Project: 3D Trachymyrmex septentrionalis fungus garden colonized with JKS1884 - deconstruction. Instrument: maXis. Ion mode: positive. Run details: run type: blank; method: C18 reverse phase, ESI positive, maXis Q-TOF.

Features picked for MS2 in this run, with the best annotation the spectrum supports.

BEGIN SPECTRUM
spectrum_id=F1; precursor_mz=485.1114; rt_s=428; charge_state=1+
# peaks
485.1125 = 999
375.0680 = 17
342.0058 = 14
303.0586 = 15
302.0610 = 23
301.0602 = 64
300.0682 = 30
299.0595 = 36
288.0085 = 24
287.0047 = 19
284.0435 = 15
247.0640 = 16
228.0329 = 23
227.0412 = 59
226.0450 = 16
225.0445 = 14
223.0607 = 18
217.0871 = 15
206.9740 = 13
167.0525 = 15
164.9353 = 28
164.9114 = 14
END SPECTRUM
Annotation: Composition C23H21F3N2NaO3S+; not identified further. Another ion of the same compound would help confirm this. Confidence 0.90.
Peak formulas, by exact mass: 223.0607 = C9H13F2O2S+; 247.0640 = C14H9FN2Na+; 342.0058 = C15H6F3N2NaOS+•; 375.0680 = C20H14F3O2S+; 485.1125 = precursor

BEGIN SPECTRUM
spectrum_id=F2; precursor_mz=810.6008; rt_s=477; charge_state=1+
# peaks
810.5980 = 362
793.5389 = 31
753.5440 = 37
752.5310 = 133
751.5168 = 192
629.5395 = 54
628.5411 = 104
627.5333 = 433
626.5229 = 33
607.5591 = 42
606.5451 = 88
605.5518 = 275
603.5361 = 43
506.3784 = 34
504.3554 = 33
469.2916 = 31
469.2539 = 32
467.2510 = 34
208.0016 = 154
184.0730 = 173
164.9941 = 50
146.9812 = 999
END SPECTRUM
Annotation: Composition C44H86NNaO8P+; not identified further. Confidence 0.94.
Peak formulas, by exact mass: 146.9812 = C2H5NaO4P+; 810.5980 = precursor

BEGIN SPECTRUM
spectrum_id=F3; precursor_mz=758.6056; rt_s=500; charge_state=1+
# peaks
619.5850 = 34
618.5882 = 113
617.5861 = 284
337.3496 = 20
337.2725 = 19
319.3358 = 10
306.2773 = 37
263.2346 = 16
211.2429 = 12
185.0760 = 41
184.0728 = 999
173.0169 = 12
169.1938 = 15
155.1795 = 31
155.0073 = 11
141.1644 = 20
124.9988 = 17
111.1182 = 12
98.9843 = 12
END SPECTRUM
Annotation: Composition C43H85NO7P+; not identified further. Likely class: Glycerophospholipids. Confidence 0.99.
Peak formulas, by exact mass: 184.0728 = C5H15NO4P+; 617.5861 = C41H77O3+

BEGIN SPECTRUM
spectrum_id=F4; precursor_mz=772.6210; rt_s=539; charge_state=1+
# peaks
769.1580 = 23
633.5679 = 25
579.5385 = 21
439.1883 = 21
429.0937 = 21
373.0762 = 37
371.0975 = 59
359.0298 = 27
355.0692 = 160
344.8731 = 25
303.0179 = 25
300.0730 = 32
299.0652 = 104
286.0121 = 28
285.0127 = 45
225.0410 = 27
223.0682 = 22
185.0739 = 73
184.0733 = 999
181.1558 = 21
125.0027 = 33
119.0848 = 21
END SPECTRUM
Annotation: [M+H]+ of PC O-36:2, C44H86NO7P (rule-based lipid annotation). Sum composition; the individual chains are not resolved.
Peak formulas, by exact mass: 184.0733 = C5H15NO4P+

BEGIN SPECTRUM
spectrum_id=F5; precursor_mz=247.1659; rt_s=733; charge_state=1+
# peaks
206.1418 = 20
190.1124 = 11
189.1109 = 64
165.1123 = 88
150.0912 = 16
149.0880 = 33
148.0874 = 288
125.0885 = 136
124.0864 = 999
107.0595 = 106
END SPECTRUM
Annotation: Composition C12H19N6+; not identified further. Another ion of the same compound would help confirm this. Confidence 0.98.
Peak formulas, by exact mass: 124.0864 = C6H10N3+; 148.0874 = C8H10N3+
